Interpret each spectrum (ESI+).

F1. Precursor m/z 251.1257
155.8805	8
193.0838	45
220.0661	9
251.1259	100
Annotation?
Composition C12H20NaO4+; not identified further. (p = 0.93). It comes off at 250 s.
Peak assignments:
193.0838: C9H14NaO3+
251.1259: precursor

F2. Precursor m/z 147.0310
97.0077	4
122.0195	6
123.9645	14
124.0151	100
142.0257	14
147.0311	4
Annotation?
Unassigned. It comes off at 275 s.

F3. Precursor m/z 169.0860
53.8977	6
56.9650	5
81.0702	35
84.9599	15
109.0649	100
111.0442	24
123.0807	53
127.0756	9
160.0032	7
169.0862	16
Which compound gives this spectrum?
Likely formula C9H12O3 ([M+H]+, ion C9H13O3+). (p = 0.88). It comes off at 310 s.
Peak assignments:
81.0702: C6H9+
109.0649: C7H9O+
111.0442: C6H7O2+
123.0807: C8H11O+
127.0756: C7H11O2+
169.0862: precursor
Chance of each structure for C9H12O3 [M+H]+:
18% 3-methyl-2-(3-oxobutyl)-2H-furan-5-one, CC(=O)CCC1OC(=O)C=C1C
14% 3,5-dimethyl-5-(2-oxopropyl)furan-2-one, CC(=O)CC1(C)C=C(C)C(=O)O1
7% CC(=O)CCC1=C(C)COC1=O (in silico)
3% CC(=O)CC1OC(=O)C(C)=C1C (in silico)
58% something else

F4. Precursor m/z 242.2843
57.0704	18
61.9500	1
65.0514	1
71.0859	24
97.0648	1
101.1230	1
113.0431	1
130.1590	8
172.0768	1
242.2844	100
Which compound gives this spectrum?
Composition C16H36N+; not identified further. Class: Organonitrogen compounds. (p = 1.00). It comes off at 321 s.
Peak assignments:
57.0704: C4H9+
71.0859: C5H11+
130.1590: C8H20N+
242.2844: precursor

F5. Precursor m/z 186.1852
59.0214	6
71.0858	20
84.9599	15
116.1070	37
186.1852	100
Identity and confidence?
Likely formula C11H23NO ([M+H]+, ion C11H24NO+). (p = 0.99). It comes off at 324 s.
Peak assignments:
71.0858: C5H11+
116.1070: C6H14NO+
186.1852: precursor
Chance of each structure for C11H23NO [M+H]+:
15% CCC(C)CNC(=O)C(C)C(C)C (in silico)
8% 3-methyl-N-(2-methylbutyl)pentanamide, CCC(C)CNC(=O)CC(C)CC
5% N-[(2S)-2-methylbutyl]hexanamide, CCCCCC(=O)NCC(C)CC
72% something else

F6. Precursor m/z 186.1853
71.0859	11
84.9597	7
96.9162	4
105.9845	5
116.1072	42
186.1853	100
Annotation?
Likely formula C11H23NO ([M+H]+, ion C11H24NO+). (p = 0.95). It comes off at 354 s.
Peak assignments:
71.0859: C5H11+
116.1072: C6H14NO+
186.1853: precursor

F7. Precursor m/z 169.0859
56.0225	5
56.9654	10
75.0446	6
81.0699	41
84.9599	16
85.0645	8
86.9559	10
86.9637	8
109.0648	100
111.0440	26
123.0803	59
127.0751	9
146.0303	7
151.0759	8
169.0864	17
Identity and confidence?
Likely formula C9H12O3 ([M+H]+, ion C9H13O3+). (p = 0.87). It comes off at 364 s.
Peak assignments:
75.0446: C3H7O2+
81.0699: C6H9+
85.0645: C5H9O+
109.0648: C7H9O+
111.0440: C6H7O2+
123.0803: C8H11O+
127.0751: C7H11O2+
151.0759: C9H11O2+
169.0864: precursor
Chance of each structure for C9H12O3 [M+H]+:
18% 3-methyl-2-(3-oxobutyl)-2H-furan-5-one, CC(=O)CCC1OC(=O)C=C1C
14% 3,5-dimethyl-5-(2-oxopropyl)furan-2-one, CC(=O)CC1(C)C=C(C)C(=O)O1
7% CC(=O)CCC1=C(C)COC1=O (in silico)
3% CC(=O)CC1OC(=O)C(C)=C1C (in silico)
58% something else

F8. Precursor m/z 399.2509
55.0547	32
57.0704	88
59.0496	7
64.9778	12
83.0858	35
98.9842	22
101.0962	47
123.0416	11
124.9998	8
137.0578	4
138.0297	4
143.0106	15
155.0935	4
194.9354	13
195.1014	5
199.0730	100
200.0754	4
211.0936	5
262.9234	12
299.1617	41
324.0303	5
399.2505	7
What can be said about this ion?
Composition C18H40O7P+; not identified further. Class: Organic phosphoric acids and derivatives. (p = 1.00). It comes off at 388 s.
Peak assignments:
55.0547: C4H7+
57.0704: C4H9+
59.0496: C3H7O+
83.0858: C6H11+
98.9842: H4O4P+
101.0962: C6H13O+
124.9998: C2H6O4P+
143.0106: C2H8O5P+
195.1014: C11H15O3+
199.0730: C6H16O5P+
299.1617: C12H28O6P+
399.2505: precursor

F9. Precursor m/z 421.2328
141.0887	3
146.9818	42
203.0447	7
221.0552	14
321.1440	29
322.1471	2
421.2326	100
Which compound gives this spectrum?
Likely formula C18H39O7P ([M+Na]+, ion C18H39NaO7P+). Class: Organic phosphoric acids and derivatives. (p = 1.00). It comes off at 389 s.
Peak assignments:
141.0887: C6H14NaO2+
146.9818: C2H5NaO4P+
203.0447: C6H13NaO4P+
221.0552: C6H15NaO5P+
321.1440: C12H27NaO6P+
421.2326: precursor
Chance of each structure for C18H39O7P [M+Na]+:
17% Tri(butoxyethyl)phosphate, CCCCOCCOP(=O)(OCCOCCCC)OCCOCCCC
83% something else

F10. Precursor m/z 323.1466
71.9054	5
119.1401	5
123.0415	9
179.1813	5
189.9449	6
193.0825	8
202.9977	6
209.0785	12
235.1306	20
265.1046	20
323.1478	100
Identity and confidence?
Likely formula C15H24O6 ([M+Na]+, ion C15H24NaO6+). (p = 0.95). It comes off at 395 s.
Peak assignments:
123.0415: C5H8NaO2+
209.0785: C9H14NaO4+
235.1306: C12H20NaO3+
265.1046: C12H18NaO5+
323.1478: precursor
Chance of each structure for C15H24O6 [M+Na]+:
6% C=CCOC1C(C2COC(C)(C)O2)OC2OC(C)(C)OC21
6% C=CCC1(O)C(C2COC(C)(C)O2)OC2OC(C)(C)OC21
3% C=CC1(O)C2OC(C)(C)OC2OC1(C)C1COC(C)(C)O1
85% something else

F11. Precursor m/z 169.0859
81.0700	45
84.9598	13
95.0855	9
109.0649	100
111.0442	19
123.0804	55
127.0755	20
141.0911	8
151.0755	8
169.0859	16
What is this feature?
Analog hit: Vanylglycol | COc1cc(C(O)CO)ccc1O | [M+H-H2O]+ | delta +2.0157 | +H2. That gives C9H13O3+. The formula is firmer than the structure. It comes off at 395 s.
Peak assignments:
81.0700: C6H9+
95.0855: C7H11+
109.0649: C7H9O+
111.0442: C6H7O2+
123.0804: C8H11O+
127.0755: C7H11O2+
141.0911: C8H13O2+
151.0755: C9H11O2+
169.0859: precursor

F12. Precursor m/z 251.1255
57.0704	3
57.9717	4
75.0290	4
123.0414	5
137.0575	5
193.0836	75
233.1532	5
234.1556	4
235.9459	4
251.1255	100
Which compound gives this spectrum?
Likely formula C12H20O4 ([M+Na]+, ion C12H20NaO4+). (p = 0.91). It comes off at 409 s.
Peak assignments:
57.0704: C4H9+
123.0414: C5H8NaO2+
137.0575: C6H10NaO2+
193.0836: C9H14NaO3+
251.1255: precursor

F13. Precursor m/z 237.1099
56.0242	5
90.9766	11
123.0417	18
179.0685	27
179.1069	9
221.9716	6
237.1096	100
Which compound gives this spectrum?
Composition C11H18NaO4+; not identified further. (p = 0.98). It comes off at 413 s.
Peak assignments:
123.0417: C5H8NaO2+
179.0685: C8H12NaO3+
179.1069: C11H15O2+
237.1096: precursor

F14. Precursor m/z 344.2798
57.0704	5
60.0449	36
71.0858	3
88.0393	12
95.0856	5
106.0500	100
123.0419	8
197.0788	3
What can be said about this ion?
Formula C19H37NO4, ion [M+H]+. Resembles Ser-C16:0 (CCCCCCCCCCCCCCCC(=O)NC(CO)C(=O)O) but not peak for peak; possibly an isomer. Chain, branch and double-bond positions are not determined. It comes off at 414 s.
Peak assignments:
57.0704: C4H9+
60.0449: C2H6NO+
71.0858: C5H11+
88.0393: C3H6NO2+
95.0856: C7H11+
106.0500: C3H8NO3+

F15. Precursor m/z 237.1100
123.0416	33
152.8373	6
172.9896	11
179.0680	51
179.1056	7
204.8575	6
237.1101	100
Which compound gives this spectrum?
Composition C11H18NaO4+; not identified further. (p = 0.95). It comes off at 443 s.
Peak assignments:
123.0416: C5H8NaO2+
179.0680: C8H12NaO3+
237.1101: precursor

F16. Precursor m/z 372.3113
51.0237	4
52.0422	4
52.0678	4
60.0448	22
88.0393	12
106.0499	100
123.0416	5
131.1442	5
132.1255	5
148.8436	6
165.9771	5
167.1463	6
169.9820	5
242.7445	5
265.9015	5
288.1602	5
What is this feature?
Level 2: Ser-C18:0 | C21H41NO4 | [M+H]+ | CCCCCCCCCCCCCCCCCC(=O)NC(CO)C(=O)O Chain isomers are possible. It comes off at 456 s.
Peak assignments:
51.0237: C4H3+
60.0448: C2H6NO+
88.0393: C3H6NO2+
106.0499: C3H8NO3+

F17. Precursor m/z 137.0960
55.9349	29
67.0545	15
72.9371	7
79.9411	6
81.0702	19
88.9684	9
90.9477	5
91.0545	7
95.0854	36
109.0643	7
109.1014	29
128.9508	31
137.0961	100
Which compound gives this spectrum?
Composition C9H13O+; not identified further. (p = 1.00). It comes off at 473 s.
Peak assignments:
67.0545: C5H7+
81.0702: C6H9+
91.0545: C7H7+
95.0854: C7H11+
109.0643: C7H9O+
109.1014: C8H13+
137.0961: precursor

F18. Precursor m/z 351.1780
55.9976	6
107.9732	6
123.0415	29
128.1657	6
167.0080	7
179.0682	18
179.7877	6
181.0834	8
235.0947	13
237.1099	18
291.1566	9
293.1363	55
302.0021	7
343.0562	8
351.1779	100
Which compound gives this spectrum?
Likely formula C17H28O6 ([M+Na]+, ion C17H28NaO6+). (p = 0.91). It comes off at 496 s.
Peak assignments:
123.0415: C5H8NaO2+
179.0682: C8H12NaO3+
181.0834: C8H14NaO3+
235.0947: C11H16NaO4+
237.1099: C11H18NaO4+
291.1566: C15H24NaO4+
293.1363: C14H22NaO5+
351.1779: precursor
Chance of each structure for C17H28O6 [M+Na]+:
12% CC(=O)OC1C2OC(C)(C)OC2CCC12OC(C)(C)OC2(C)C
5% CC(C)C=CC1(O)C(C2COC(C)(C)O2)OC2OC(C)(C)OC21
83% something else

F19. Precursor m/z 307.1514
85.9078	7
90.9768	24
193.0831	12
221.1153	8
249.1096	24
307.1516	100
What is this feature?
Composition C15H24NaO5+; not identified further. (p = 0.96). It comes off at 496 s.
Peak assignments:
193.0831: C9H14NaO3+
221.1153: C11H18NaO3+
249.1096: C12H18NaO4+
307.1516: precursor

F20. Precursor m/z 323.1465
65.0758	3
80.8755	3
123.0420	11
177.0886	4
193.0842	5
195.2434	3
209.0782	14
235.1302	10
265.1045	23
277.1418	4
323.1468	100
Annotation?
Likely formula C15H24O6 ([M+Na]+, ion C15H24NaO6+). (p = 0.95). It comes off at 507 s.
Peak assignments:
123.0420: C5H8NaO2+
177.0886: C9H14NaO2+
193.0842: C9H14NaO3+
209.0782: C9H14NaO4+
235.1302: C12H20NaO3+
265.1045: C12H18NaO5+
277.1418: C14H22NaO4+
323.1468: precursor

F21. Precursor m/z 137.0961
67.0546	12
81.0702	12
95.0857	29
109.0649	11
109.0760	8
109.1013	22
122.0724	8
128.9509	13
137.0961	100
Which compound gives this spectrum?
Composition C9H13O+; not identified further. (p = 1.00). It comes off at 515 s.
Peak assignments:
67.0546: C5H7+
81.0702: C6H9+
95.0857: C7H11+
109.0649: C7H9O+
109.1013: C8H13+
122.0724: C8H10O+•
137.0961: precursor

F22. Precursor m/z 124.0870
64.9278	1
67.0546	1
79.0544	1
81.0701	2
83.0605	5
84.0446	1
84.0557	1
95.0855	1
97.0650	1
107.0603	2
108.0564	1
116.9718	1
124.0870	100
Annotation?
Composition C6H10N3+; not identified further. Class: Diazines. (p = 1.00). It comes off at 520 s.
Peak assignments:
67.0546: C5H7+
83.0605: C4H7N2+
84.0557: C3H6N3+
107.0603: C6H7N2+
108.0564: C5H6N3+
124.0870: precursor

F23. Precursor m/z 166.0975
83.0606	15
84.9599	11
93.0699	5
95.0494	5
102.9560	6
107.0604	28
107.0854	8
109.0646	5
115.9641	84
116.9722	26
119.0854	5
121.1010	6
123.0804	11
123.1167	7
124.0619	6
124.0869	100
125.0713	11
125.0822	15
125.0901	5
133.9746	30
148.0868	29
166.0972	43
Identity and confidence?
Likely formula C8H11N3O ([M+H]+, ion C8H12N3O+). (p = 0.93). It comes off at 522 s.
Peak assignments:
83.0606: C4H7N2+
93.0699: C7H9+
95.0494: C6H7O+
107.0604: C6H7N2+
124.0869: C6H10N3+
125.0713: C6H9N2O+
148.0868: C8H10N3+
166.0972: precursor

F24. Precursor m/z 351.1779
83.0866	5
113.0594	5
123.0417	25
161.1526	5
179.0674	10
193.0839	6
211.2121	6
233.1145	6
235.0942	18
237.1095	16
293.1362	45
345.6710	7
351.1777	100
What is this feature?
Likely formula C17H28O6 ([M+Na]+, ion C17H28NaO6+). (p = 0.92). It comes off at 526 s.
Peak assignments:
113.0594: C6H9O2+
123.0417: C5H8NaO2+
179.0674: C8H12NaO3+
193.0839: C9H14NaO3+
233.1145: C12H18NaO3+
235.0942: C11H16NaO4+
237.1095: C11H18NaO4+
293.1362: C14H22NaO5+
351.1777: precursor
Chance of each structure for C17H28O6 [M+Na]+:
12% CC(=O)OC1C2OC(C)(C)OC2CCC12OC(C)(C)OC2(C)C
5% CC(C)C=CC1(O)C(C2COC(C)(C)O2)OC2OC(C)(C)OC21
83% something else

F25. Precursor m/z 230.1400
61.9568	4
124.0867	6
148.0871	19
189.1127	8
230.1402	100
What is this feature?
Composition C12H16N5+; not identified further. (p = 0.95). It comes off at 544 s.
Peak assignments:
124.0867: C6H10N3+
148.0871: C8H10N3+
189.1127: C10H13N4+
230.1402: precursor

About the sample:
Acquired on: Q Exactive
Run type: blank
Method: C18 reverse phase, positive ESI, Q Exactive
Dataset: SD Zoo - Rhino fecal samples 2019
